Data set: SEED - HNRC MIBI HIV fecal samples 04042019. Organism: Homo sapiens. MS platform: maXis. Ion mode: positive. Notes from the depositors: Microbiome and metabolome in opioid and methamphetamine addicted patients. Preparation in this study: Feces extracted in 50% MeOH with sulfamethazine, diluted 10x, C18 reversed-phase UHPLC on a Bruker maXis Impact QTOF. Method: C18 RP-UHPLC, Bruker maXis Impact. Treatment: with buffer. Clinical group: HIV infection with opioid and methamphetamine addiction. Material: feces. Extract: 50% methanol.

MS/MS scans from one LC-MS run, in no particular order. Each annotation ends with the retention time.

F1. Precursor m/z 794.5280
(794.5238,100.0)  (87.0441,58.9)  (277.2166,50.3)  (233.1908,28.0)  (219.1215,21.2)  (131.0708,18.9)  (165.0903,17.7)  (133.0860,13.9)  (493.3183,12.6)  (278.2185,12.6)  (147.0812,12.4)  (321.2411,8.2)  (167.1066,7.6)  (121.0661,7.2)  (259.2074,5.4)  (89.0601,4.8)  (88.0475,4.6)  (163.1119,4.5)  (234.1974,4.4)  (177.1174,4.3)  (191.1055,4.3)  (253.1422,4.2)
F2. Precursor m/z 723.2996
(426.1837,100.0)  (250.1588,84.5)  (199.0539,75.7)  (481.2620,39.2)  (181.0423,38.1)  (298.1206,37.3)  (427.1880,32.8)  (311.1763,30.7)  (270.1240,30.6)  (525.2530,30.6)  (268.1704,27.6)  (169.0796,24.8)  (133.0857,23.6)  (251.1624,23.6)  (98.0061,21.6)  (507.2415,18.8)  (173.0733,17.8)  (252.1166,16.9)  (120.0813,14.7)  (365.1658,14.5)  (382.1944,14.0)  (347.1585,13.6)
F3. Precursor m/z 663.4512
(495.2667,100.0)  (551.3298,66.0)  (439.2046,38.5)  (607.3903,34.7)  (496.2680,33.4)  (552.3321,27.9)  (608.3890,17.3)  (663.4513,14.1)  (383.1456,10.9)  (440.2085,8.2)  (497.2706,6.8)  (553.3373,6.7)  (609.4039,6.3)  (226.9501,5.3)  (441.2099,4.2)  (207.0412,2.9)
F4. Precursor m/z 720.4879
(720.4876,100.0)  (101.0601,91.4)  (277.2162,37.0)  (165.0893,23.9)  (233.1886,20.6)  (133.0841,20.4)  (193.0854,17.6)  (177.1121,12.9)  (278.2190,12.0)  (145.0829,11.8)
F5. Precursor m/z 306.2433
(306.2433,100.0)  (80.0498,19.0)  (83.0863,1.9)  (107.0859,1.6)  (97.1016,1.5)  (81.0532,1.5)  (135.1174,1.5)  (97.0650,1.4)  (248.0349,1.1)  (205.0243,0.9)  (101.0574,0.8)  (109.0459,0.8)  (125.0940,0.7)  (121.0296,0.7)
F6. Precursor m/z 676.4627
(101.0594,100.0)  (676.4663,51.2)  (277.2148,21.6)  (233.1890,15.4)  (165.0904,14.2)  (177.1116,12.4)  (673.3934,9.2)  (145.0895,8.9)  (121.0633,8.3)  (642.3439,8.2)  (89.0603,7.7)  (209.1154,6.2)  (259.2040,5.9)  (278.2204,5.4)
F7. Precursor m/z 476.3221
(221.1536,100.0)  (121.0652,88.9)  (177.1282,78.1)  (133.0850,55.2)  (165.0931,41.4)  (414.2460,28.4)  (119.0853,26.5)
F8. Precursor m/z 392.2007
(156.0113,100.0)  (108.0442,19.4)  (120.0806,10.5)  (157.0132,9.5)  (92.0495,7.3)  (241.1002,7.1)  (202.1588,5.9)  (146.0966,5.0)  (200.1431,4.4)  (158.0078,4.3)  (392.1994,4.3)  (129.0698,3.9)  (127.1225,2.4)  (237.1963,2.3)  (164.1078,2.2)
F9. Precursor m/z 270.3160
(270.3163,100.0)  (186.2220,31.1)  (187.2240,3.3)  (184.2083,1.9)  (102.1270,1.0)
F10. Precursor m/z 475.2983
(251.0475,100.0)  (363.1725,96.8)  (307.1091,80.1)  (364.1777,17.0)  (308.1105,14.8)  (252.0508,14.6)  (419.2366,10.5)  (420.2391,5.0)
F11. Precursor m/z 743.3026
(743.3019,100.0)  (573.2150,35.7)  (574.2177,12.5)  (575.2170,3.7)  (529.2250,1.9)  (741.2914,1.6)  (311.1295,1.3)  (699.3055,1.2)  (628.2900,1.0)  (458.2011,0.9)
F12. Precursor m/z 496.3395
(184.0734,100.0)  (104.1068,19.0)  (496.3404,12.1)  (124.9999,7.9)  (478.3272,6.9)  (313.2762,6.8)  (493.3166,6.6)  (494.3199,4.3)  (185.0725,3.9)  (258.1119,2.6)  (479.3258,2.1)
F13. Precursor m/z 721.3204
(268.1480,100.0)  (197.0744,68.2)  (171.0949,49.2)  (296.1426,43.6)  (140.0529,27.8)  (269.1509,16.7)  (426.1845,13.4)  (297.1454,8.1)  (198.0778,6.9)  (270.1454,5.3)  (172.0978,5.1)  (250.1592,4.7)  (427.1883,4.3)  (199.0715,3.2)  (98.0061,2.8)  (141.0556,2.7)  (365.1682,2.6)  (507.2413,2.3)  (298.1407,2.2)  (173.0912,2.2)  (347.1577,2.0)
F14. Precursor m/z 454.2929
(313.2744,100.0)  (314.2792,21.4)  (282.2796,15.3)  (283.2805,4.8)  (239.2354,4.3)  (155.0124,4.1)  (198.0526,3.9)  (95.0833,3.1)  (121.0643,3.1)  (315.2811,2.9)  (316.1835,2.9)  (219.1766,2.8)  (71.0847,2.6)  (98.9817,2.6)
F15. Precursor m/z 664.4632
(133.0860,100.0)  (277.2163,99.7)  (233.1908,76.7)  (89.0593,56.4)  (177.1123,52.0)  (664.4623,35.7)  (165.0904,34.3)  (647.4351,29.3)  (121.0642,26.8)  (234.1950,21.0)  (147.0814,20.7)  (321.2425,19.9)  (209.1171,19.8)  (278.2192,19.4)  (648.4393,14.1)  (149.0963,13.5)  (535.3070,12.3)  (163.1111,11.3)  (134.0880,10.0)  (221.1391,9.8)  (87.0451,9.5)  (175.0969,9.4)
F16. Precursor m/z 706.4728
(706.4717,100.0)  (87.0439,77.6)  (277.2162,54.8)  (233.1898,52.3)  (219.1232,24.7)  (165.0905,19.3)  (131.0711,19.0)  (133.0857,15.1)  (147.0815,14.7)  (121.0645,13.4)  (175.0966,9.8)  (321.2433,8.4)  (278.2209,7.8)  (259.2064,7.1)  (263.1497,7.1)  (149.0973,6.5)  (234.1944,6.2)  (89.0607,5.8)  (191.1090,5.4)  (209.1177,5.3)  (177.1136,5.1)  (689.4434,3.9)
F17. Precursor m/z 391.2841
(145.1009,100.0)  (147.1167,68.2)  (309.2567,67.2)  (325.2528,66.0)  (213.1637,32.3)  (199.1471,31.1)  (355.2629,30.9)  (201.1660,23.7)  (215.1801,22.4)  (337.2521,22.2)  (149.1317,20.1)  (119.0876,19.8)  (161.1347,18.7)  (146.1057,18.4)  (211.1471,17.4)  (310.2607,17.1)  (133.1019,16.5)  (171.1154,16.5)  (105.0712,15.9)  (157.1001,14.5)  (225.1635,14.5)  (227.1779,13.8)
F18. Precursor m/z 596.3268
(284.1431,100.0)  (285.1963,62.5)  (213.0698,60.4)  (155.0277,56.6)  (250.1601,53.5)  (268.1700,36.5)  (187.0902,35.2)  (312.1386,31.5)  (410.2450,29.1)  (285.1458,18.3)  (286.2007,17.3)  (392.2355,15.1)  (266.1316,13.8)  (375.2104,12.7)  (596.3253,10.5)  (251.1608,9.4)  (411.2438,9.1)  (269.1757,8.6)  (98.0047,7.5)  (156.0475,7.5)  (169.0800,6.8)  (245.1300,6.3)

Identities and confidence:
F1 (794.5280): Ion C40H76NO14+, likely [M+NH4]+ of C40H72O14; structure open. (p = 0.94). Observed at 7.1 min.
Peaks:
794.5238 C40H76NO14+ (precursor)
321.2411 C20H33O3+
277.2166 C18H29O2+
253.1422 C14H21O4+
233.1908 C16H25O+
167.1066 C10H15O2+
165.0903 C10H13O2+
163.1119 C11H15O+
147.0812 C10H11O+
133.0860 C6H13O3+
131.0708 C6H11O3+
89.0601 C4H9O2+
87.0441 C4H7O2+
Possible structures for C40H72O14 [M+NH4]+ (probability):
CCCCCCCCc1ccc(OCCOCCOCCOCCOCCOCCOCCOCCOCCOCCOCCOCCOC(C)=O)cc1 (28%)
CC(=O)OCCOCCOCCOCCOCCOCCOCCOCCOCCOCCOCCOCCOc1ccc(C(C)(C)CC(C)(C)C)cc1 (in silico) (8%)
other (64%)
F2 (723.2996): Ion C36H47N6O6S2+, likely [M+H]+ of C36H46N6O6S2; structure open. Likely class: Carboxylic acids and derivatives. Observed at 5.0 min.
Peaks:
311.1763 C19H23N2O2+
268.1704 C18H22NO+
252.1166 C12H18N3OS+
181.0423 C8H9N2OS+
173.0733 C7H13N2OS+
169.0796 C8H13N2S+
120.0813 C8H10N+
98.0061 C4H4NS+
Possible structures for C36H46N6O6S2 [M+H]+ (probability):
CC(C)c1nc(CN(O)C(=O)NC(C(=O)NC(Cc2ccccc2)CC(O)C(Cc2ccccc2)NC(=O)OCc2cncs2)C(C)C)cs1 (22%)
CC(C)C(NC(=O)NCc1csc(C(C)(C)O)n1)C(=O)NC(Cc1ccccc1)CC(O)C(Cc1ccccc1)NC(=O)OCc1cncs1 (in silico) (14%)
other (64%)
F3 (663.4512): [M+H]+ of Tris(2,4-di-tert-butylphenyl)phosphate (C42H63O4P); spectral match. CC(C)(C)c1ccc(OP(=O)(Oc2ccc(C(C)(C)C)cc2C(C)(C)C)Oc2ccc(C(C)(C)C)cc2C(C)(C)C)c(C(C)(C)C)c1. Belongs to Organic phosphoric acids and derivatives. Observed at 10.9 min.
Peaks:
663.4513 C42H64O4P+ (precursor)
609.4039 C38H58O4P+
607.3903 C38H56O4P+
551.3298 C34H48O4P+
495.2667 C30H40O4P+
439.2046 C26H32O4P+
F4 (720.4879): Ion C37H70NO12+, likely [M+NH4]+ of C37H66O12; structure open. (p = 0.96). Observed at 7.3 min.
Peaks:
720.4876 C37H70NO12+ (precursor)
277.2162 C18H29O2+
193.0854 C11H13O3+
177.1121 C8H17O4+
101.0601 C5H9O2+
Possible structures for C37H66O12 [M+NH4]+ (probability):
CCCCCCCCc1ccc(OCCOCCOCCOCCOCCOCCOCCOCCOCCOCCOC(=O)CC)cc1 (in silico) (16%)
CCC(=O)OCCOCCOCCOCCOCCOCCOCCOCCOCCOCCOc1ccc(C(C)(C)CC(C)(C)C)cc1 (in silico) (6%)
CCCCCCCCc1ccc(OCCOCCOCCOCCOCCOCCOCCOCCOCCOCCC(=O)OCC)cc1 (5%)
other (73%)
F5 (306.2433): The ion is C19H32NO2+. Observed at 4.6 min.
Peaks:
306.2433 C19H32NO2+ (precursor)
135.1174 C10H15+
107.0859 C8H11+
97.1016 C7H13+
97.0650 C6H9O+
83.0863 C6H11+
80.0498 C5H6N+
F6 (676.4627): Ion C35H66NO11+, likely [M+NH4]+ of C35H62O11; structure open. Likely class: Benzene and substituted derivatives. (p = 0.96). Observed at 7.4 min.
Peaks:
676.4663 C35H66NO11+ (precursor)
277.2148 C18H29O2+
233.1890 C16H25O+
177.1116 C8H17O4+
165.0904 C10H13O2+
101.0594 C5H9O2+
89.0603 C4H9O2+
Possible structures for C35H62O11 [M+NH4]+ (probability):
CCC(=O)OCCOCCOCCOCCOCCOCCOCCOCCOCCOc1ccc(C(C)(C)CC(C)(C)C)cc1 (in silico) (11%)
other (89%)
F7 (476.3221): Ion C24H46NO8+, likely [M+NH4]+ of C24H42O8; structure open. (p = 0.95). Observed at 5.5 min.
Peaks:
221.1536 C14H21O2+
177.1282 C12H17O+
133.0850 C6H13O3+
121.0652 C8H9O+
119.0853 C9H11+
F8 (392.2007): Ion C20H30N3O3S+, likely [M+H]+ of C20H29N3O3S; structure open. Likely class: Benzene and substituted derivatives. Observed at 4.0 min.
Peaks:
392.1994 C20H30N3O3S+ (precursor)
241.1002 C11H17N2O2S+
202.1588 C14H20N+
200.1431 C14H18N+
156.0113 C6H6NO2S+
146.0966 C10H12N+
120.0806 C8H10N+
108.0442 C6H6NO+
92.0495 C6H6N+
Possible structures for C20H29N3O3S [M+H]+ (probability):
CC(C)CN(CC(O)C(N)Cc1ccccc1)S(=O)(=O)c1ccc(N)cc1 (56%)
other (44%)
F9 (270.3160): The ion is C18H40N+. Likely class: Organonitrogen compounds. Observed at 5.9 min.
Peaks:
270.3163 C18H40N+ (precursor)
186.2220 C12H28N+
F10 (475.2983): Ion C28H44O4P+, likely [M+H]+ of C28H43O4P; structure open. Likely class: Organic phosphoric acids and derivatives. Observed at 7.8 min.
Peaks:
363.1725 C20H28O4P+
307.1091 C16H20O4P+
251.0475 C12H12O4P+
Possible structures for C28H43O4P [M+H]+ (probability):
bis(2,4-ditert-butylphenyl) hydrogen phosphate, CC(C)(C)c1ccc(OP(=O)(O)Oc2ccc(C(C)(C)C)cc2C(C)(C)C)c(C(C)(C)C)c1 (30%)
bis(2,6-ditert-butylphenyl) hydrogen phosphate, CC(C)(C)c1cccc(C(C)(C)C)c1OP(=O)(O)Oc1c(C(C)(C)C)cccc1C(C)(C)C (7%)
CC(C)(C)CC(C)(C)c1ccc(OP(=O)(O)Oc2ccc(C(C)(C)CC(C)(C)C)cc2)cc1 (4%)
bis(3,5-ditert-butylphenyl) hydrogen phosphate, CC(C)(C)c1cc(OP(=O)(O)Oc2cc(C(C)(C)C)cc(C(C)(C)C)c2)cc(C(C)(C)C)c1 (3%)
other (56%)
F11 (743.3026): [M+Na]+ of Ritonavir (C37H48N6O5S2); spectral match. CC(C)c1nc(CN(C)C(=O)NC(C(=O)NC(Cc2ccccc2)CC(O)C(Cc2ccccc2)NC(=O)OCc2cncs2)C(C)C)cs1. Belongs to Carboxylic acids and derivatives. Observed at 6.0 min.
F12 (496.3395): lysophosphatidylcholine; LPC 16:0; C24H50NO7P; [M+H]+. Observed at 6.5 min.
Peaks:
496.3404 C24H51NO7P+ (precursor)
478.3272 C24H49NO6P+
184.0734 C5H15NO4P+
124.9999 C2H6O4P+
104.1068 C5H14NO+
F13 (721.3204): Putatively Ritonavir (C37H48N6O5S2, [M+H]+): CC(C)c1nc(CN(C)C(=O)NC(C(=O)NC(Cc2ccccc2)CC(O)C(Cc2ccccc2)NC(=O)OCc2cncs2)C(C)C)cs1. Compound class: Organic acids and derivatives / Carboxylic acids and derivatives. Observed at 6.0 min.
Peaks:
270.1454 C12H20N3O4+
268.1480 C13H22N3OS+
197.0744 C9H13N2OS+
171.0949 C8H15N2S+
140.0529 C7H10NS+
F14 (454.2929): [M+H]+ of LPE 16:0, C21H44NO7P (rule-based lipid annotation). Observed at 6.4 min.
Peaks:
313.2744 C19H37O3+
282.2796 C18H36NO+
F15 (664.4632): Ion C34H66NO11+, likely [M+NH4]+ of C34H62O11; structure open. (p = 0.94). Observed at 6.8 min.
Peaks:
664.4623 C34H66NO11+ (precursor)
647.4351 C34H63O11+
321.2425 C20H33O3+
277.2163 C18H29O2+
233.1908 C16H25O+
221.1391 C10H21O5+
209.1171 C12H17O3+
177.1123 C8H17O4+
175.0969 C8H15O4+
165.0904 C10H13O2+
163.1111 C11H15O+
149.0963 C10H13O+
133.0860 C6H13O3+
121.0642 C8H9O+
89.0593 C4H9O2+
Possible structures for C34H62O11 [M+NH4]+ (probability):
Oxtoxynol-10, CC(C)(C)CC(C)(C)c1ccc(OCCOCCOCCOCCOCCOCCOCCOCCOCCOCCO)cc1 (47%)
CCCCCCCCc1ccc(OCCOCCOCCOCCOCCOCCOCCOCCOCCOCCO)cc1 (9%)
CCCCCC(C)(C)c1ccc(OCCOCCOCCOCCOCCOCCOCCOCCOCCOCCO)cc1 (3%)
other (41%)
F16 (706.4728): Ion C36H68NO12+, likely [M+NH4]+ of C36H64O12; structure open. Observed at 7.1 min.
Peaks:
706.4717 C36H68NO12+ (precursor)
321.2433 C20H33O3+
277.2162 C18H29O2+
263.1497 C12H23O6+
259.2064 C18H27O+
233.1898 C16H25O+
219.1232 C10H19O5+
209.1177 C12H17O3+
175.0966 C8H15O4+
165.0905 C10H13O2+
133.0857 C6H13O3+
131.0711 C6H11O3+
121.0645 C8H9O+
87.0439 C4H7O2+
Possible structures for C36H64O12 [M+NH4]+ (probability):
CCCCCCCCc1ccc(OCCOCCOCCOCCOCCOCCOCCOCCOCCOCCOC(C)=O)cc1 (20%)
CC(=O)OCCOCCOCCOCCOCCOCCOCCOCCOCCOCCOc1ccc(C(C)(C)CC(C)(C)C)cc1 (in silico) (13%)
other (67%)
F17 (391.2841): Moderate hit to 12-Ketolithocholic acid, CC(CCC(=O)O)C1CCC2C3CCC4CC(O)CCC4(C)C3CC(=O)C12C; C24H38O4 as [M+H]+. The formula is firmer than the structure. Belongs to Steroids and steroid derivatives. Observed at 5.6 min.
Peaks:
355.2629 C24H35O2+
337.2521 C24H33O+
309.2567 C23H33+
215.1801 C16H23+
213.1637 C16H21+
199.1471 C15H19+
157.1001 C12H13+
149.1317 C11H17+
147.1167 C11H15+
145.1009 C11H13+
133.1019 C10H13+
F18 (596.3268): Ion C32H46N5O4S+, likely [M+H]+ of C32H45N5O4S; structure open. Likely class: Carboxylic acids and derivatives. Observed at 4.4 min.
Peaks:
596.3253 C32H46N5O4S+ (precursor)
285.1963 C18H25N2O+
268.1700 C18H22NO+
266.1316 C13H20N3OS+
187.0902 C8H15N2OS+
169.0800 C8H13N2S+
156.0475 C7H10NOS+
155.0277 C6H7N2OS+
Possible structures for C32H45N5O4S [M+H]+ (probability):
CC(C)C(NC(=O)N(C)Cc1csc(C(C)(C)O)n1)C(=O)NC(Cc1ccccc1)CC(O)C(N)Cc1ccccc1 (55%)
CC(C)C1=NC(CN(C)C(=O)NC(C(=O)NC(Cc2ccccc2)CC(O)C(N)Cc2ccccc2)C(C)C)=CS1=O (4%)
CC(C)c1scc(CN(C)C(=O)NC(C(=O)NC(Cc2ccccc2)CC(O)C(N)Cc2ccccc2)C(C)C)[n+]1[O-] (3%)
other (38%)
